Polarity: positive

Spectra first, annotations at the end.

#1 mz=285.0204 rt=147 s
156.0107   1.00 [C6H6NO2S+];
285.0193   0.43 [C10H10ClN4O2S+ precursor];
108.0435   0.16 [C6H6NO+];
283.1519   0.08;
157.0130   0.07;
130.0158   0.04 [C4H5ClN3+];
92.0494   0.04;
158.0066   0.02;
109.0469   0.02;
196.0859   0.01
#2 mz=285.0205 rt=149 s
156.0110   1.00 [C6H6NO2S+];
285.0200   0.46 [C10H10ClN4O2S+ precursor];
108.0437   0.17 [C6H6NO+];
157.0135   0.08;
92.0485   0.04 [C6H6N+];
283.1509   0.04;
158.0082   0.03;
130.0173   0.03;
196.0862   0.02
#3 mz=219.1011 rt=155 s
219.1015   1.00 [C13H15O3+ precursor];
189.0902   0.25 [C12H13O2+ loss of CH2O];
174.0680   0.10 [C11H10O2+•];
201.0903   0.10 [C13H13O2+ loss of H2O];
159.0806   0.07 [C11H11O+ loss of C2H4O2];
158.0753   0.05;
131.0847   0.04 [C10H11+ loss of C3H4O3];
170.0692   0.04;
169.0643   0.04 [C12H9O+ loss of CH6O2];
195.0693   0.03
#4 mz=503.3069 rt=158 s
503.3063   1.00 [C22H47O12+ precursor];
133.0849   0.89 [C6H13O3+];
89.0596   0.83 [C4H9O2+];
177.1116   0.68 [C8H17O4+];
221.1372   0.19 [C10H21O5+];
134.0891   0.18;
459.2842   0.17;
265.1626   0.15;
175.0964   0.12 [C8H15O4+];
87.0445   0.09 [C4H7O2+]
#5 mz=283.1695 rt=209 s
107.0486   1.00 [C7H7O+];
283.1683   0.62 [C19H23O2+ precursor];
197.0917   0.17;
189.1228   0.16;
133.0654   0.13 [C9H9O+];
281.1500   0.13;
209.0408   0.12;
281.1242   0.12;
149.0582   0.10;
146.0730   0.10
#6 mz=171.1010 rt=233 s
171.1012   1.00 [C9H15O3+ precursor];
99.0432   0.41 [C5H7O2+ loss of C4H8O];
101.0237   0.29 [C4H5O3+ loss of C5H10];
107.0848   0.29 [C8H11+ loss of CH2O2 + H2O];
111.0442   0.22 [C6H7O2+ loss of C3H8O];
135.0785   0.14;
85.0644   0.13 [C5H9O+ loss of C4H6O2];
81.0677   0.10;
97.1005   0.09 [C7H13+ loss of C2H2O3];
125.0926   0.09
#7 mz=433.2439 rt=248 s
245.1371   1.00 [C12H21O5+];
227.1272   0.70 [C12H19O4+];
415.2333   0.58 [C21H35O8+ loss of H2O];
397.2225   0.26 [C21H33O7+ loss of 2 H2O];
125.0957   0.16 [C8H13O+];
171.1024   0.15;
189.1113   0.13 [C9H17O4+];
246.1433   0.11;
97.1012   0.08 [C7H13+];
416.2333   0.07
#8 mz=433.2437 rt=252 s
227.1269   1.00 [C12H19O4+];
415.2314   0.95 [C21H35O8+ loss of H2O];
245.1381   0.48 [C12H21O5+];
397.2248   0.34;
125.0953   0.31 [C8H13O+];
171.1019   0.24 [C9H15O3+];
228.1313   0.16;
416.2394   0.15 [C21H36O8+•];
189.1109   0.15 [C9H17O4+];
97.0999   0.09
#9 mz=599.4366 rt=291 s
117.0908   1.00 [C6H13O2+];
175.1324   0.65 [C9H19O3+];
233.1741   0.44 [C12H25O4+];
596.3107   0.25;
599.4333   0.21 [C30H63O11+ precursor];
291.2147   0.16;
176.1375   0.11;
597.3072   0.10;
349.2603   0.09;
118.0954   0.06
#10 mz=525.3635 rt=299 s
101.0591   1.00 [C5H9O2+];
159.1037   0.25;
217.1427   0.24 [C11H21O4+];
175.1353   0.15;
102.0628   0.12;
523.3272   0.11;
117.0908   0.09 [C6H13O2+];
523.2621   0.09;
125.0953   0.08 [C8H13O+];
155.1065   0.06 [C9H15O2+]
#11 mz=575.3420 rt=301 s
387.2382   1.00 [C20H35O7+];
557.3326   0.83 [C29H49O10+ loss of H2O];
369.2277   0.71 [C20H33O6+];
227.1293   0.54;
415.2335   0.53 [C21H35O8+];
539.3188   0.50 [C29H47O9+ loss of 2 H2O];
171.1010   0.46 [C9H15O3+];
245.1360   0.34;
125.0969   0.34 [C8H13O+];
388.2420   0.26
#12 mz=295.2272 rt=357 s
277.2150   1.00 [C18H29O2+ loss of H2O];
151.1126   0.34;
295.2290   0.26 [C18H31O3+ precursor];
278.2206   0.15;
105.0669   0.13;
99.0792   0.13;
107.0849   0.12 [C8H11+];
161.1298   0.12;
134.1022   0.09;
147.1155   0.09
#13 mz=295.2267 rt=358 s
277.2160   1.00 [C18H29O2+ loss of H2O];
151.1107   0.36 [C10H15O+];
278.2187   0.23;
165.1266   0.21 [C11H17O+];
259.2030   0.15;
109.0970   0.15;
81.0658   0.13;
277.1650   0.12;
161.1282   0.11;
95.0519   0.10
#14 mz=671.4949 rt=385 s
671.4940   1.00 [C34H71O12+ precursor];
133.0855   0.71 [C6H13O3+];
89.0597   0.65 [C4H9O2+];
177.1117   0.50 [C8H17O4+];
257.2468   0.26 [C16H33O2+];
301.2742   0.23 [C18H37O3+];
221.1371   0.17 [C10H21O5+];
503.3089   0.15;
85.1007   0.13 [C6H13+];
265.1631   0.11 [C12H25O6+]
#15 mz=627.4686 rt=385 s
627.4681   1.00 [C32H67O11+ precursor];
133.0856   0.62 [C6H13O3+];
89.0596   0.56 [C4H9O2+];
177.1117   0.49 [C8H17O4+];
257.2480   0.28 [C16H33O2+];
301.2739   0.23 [C18H37O3+];
459.2814   0.19;
221.1382   0.19 [C10H21O5+];
265.1643   0.12 [C12H25O6+];
213.2218   0.10 [C14H29O+]
#16 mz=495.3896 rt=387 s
133.0855   1.00 [C6H13O3+];
89.0596   0.93 [C4H9O2+];
495.3889   0.91 [C26H55O8+ precursor];
177.1116   0.54 [C8H17O4+];
327.2009   0.40 [C14H31O8+];
257.2468   0.33 [C16H33O2+];
301.2740   0.20;
85.1011   0.17 [C6H13+];
213.2206   0.17;
169.1946   0.17 [C12H25+]
#17 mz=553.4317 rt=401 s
141.1633   1.00 [C10H21+];
133.0855   0.62 [C6H13O3+];
117.0900   0.49 [C6H13O2+];
257.2477   0.46 [C16H33O2+];
85.1014   0.44 [C6H13+];
199.2053   0.36 [C13H27O+];
239.1496   0.32;
551.3578   0.31;
89.0589   0.24 [C4H9O2+];
177.1141   0.22
#18 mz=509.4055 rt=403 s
141.1633   1.00 [C10H21+];
85.1017   0.60 [C6H13+];
117.0910   0.44 [C6H13O2+];
199.2050   0.31 [C13H27O+];
89.0598   0.28;
257.2485   0.25;
99.1155   0.24;
177.1096   0.22;
195.1224   0.21 [C8H19O5+];
133.0854   0.19
#19 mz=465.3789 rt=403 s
141.1634   1.00 [C10H21+];
85.1008   0.46 [C6H13+];
117.0903   0.45 [C6H13O2+];
133.0856   0.37;
465.3770   0.24 [C25H53O7+ precursor];
199.2042   0.21;
99.1161   0.16 [C7H15+];
142.1672   0.15;
101.0956   0.13 [C6H13O+];
257.2505   0.13
#20 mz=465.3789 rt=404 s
141.1632   1.00 [C10H21+];
85.1014   0.71 [C6H13+];
199.2057   0.51 [C13H27O+];
117.0904   0.43 [C6H13O2+];
257.2481   0.30 [C16H33O2+];
99.1165   0.29 [C7H15+];
191.1263   0.26;
133.0839   0.25;
89.0593   0.25;
465.3801   0.19 [C25H53O7+ precursor]

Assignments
1 (285.0204): [M+H]+ of C10H9ClN4O2S: Sulfachloropyridazine, Nc1ccc(S(=O)(=O)Nc2ccc(Cl)nn2)cc1. Class: Benzene and substituted derivatives.
Possible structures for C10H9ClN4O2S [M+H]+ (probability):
Sulfachloropyridazine, Nc1ccc(S(=O)(=O)Nc2ccc(Cl)nn2)cc1 90%
Sulfaclozine, Nc1ccc(S(=O)(=O)Nc2cncc(Cl)n2)cc1 4%
something else 6%
2 (285.0205): [M+H]+ of C10H9ClN4O2S: Sulfachloropyridazine, Nc1ccc(S(=O)(=O)Nc2ccc(Cl)nn2)cc1. Class: Benzene and substituted derivatives.
Possible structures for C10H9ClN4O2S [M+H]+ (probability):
Sulfachloropyridazine, Nc1ccc(S(=O)(=O)Nc2ccc(Cl)nn2)cc1 91%
Sulfaclozine, Nc1ccc(S(=O)(=O)Nc2cncc(Cl)n2)cc1 4%
something else 5%
3 (219.1011): The ion is C13H15O3+.
Possible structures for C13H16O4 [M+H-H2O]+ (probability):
CC(=O)c1ccc2c(c1)C(O)C(C(C)(C)O)O2 14%
something else 86%
4 (503.3069): Formula C22H46O12, ion [M+H]+. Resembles undecaethylene glycol (OCCOCCOCCOCCOCCOCCOCCOCCOCCOCCOCCO) but not peak for peak; possibly an isomer. Compound class: Organic oxygen compounds > Organooxygen compounds.
5 (283.1695): The ion is C19H23O2+.
6 (171.1010): Ion C9H15O3+, likely [M+H]+ of C9H14O3; structure open.
7 (433.2439): Best ion formula, uncertain: C21H37O9+.
8 (433.2437): Best ion formula, uncertain: C21H37O9+.
9 (599.4366): PPG (10), CC(O)COC(C)COC(C)COC(C)COC(C)COC(C)COC(C)COC(C)COC(C)COC(C)CO or a close isomer (C30H62O11, [M+H]+). Class: Organooxygen compounds.
Possible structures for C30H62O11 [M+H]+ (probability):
PPG (10), CC(O)COC(C)COC(C)COC(C)COC(C)COC(C)COC(C)COC(C)COC(C)COC(C)CO 44%
CC(O)COC(C)COC(C)COC(C)COC(C)COCC(C)OCC(C)OCC(C)OCC(C)OCC(C)O 13%
something else 43%
10 (525.3635): The ion is C26H53O10+.
11 (575.3420): Ion C29H51O11+, likely [M+H]+ of C29H50O11; structure open. Class: Glycerolipids.
12 (295.2272): The ion is C18H31O3+.
13 (295.2267): The ion is C18H31O3+.
14 (671.4949): Ion C34H71O12+, likely [M+H]+ of C34H70O12; structure open. Class: Organooxygen compounds.
Possible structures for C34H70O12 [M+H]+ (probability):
CCCCCCCCCCCCOCCOCCOCCOCCOCCOCCOCCOCCOCCOCCOCCO 45%
something else 55%
15 (627.4686): Ion C32H67O11+, likely [M+H]+ of C32H66O11; structure open. Class: Organooxygen compounds.
Possible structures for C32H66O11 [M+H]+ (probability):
CCCCCCCCCCCCOCCOCCOCCOCCOCCOCCOCCOCCOCCOCCO 46%
something else 54%
16 (495.3896): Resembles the [M+H]+ spectrum of Laureth-5 (CCCCCCCCCCCCOCCOCCOCCOCCOCCO, m/z 407.3367); the precursor differs by +C4H8O2. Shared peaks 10, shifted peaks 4. Likely C26H54O8, observed as [M+H]+. The scaffold is a hypothesis.
17 (553.4317): Ion C29H61O9+, likely [M+H]+ of C29H60O9; structure open. Class: Organooxygen compounds.
Possible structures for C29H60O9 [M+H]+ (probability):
CCCCCCCCCCOCC(C)OCC(C)OCC(C)OCCOCCOCCOCCOCCO (in silico) 17%
something else 83%
18 (509.4055): Ion C27H57O8+, likely [M+H]+ of C27H56O8; structure open. Class: Organooxygen compounds.
Possible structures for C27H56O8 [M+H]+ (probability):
CCCCCCCCCCOCC(C)OCC(C)OCC(C)OCCOCCOCCOCCO (in silico) 19%
something else 81%
19 (465.3789): Ion C25H53O7+, likely [M+H]+ of C25H52O7; structure open. Class: Organooxygen compounds.
Possible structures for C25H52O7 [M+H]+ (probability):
CCCCCCCCCCOCC(C)OCC(C)OCC(C)OCCOCCOCCO (in silico) 14%
something else 86%
20 (465.3789): Ion C25H53O7+, likely [M+H]+ of C25H52O7; structure open. Class: Organooxygen compounds.
Possible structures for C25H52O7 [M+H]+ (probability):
CCCCCCCCCCOCC(C)OCC(C)OCC(C)OCCOCCOCCO (in silico) 14%
something else 86%
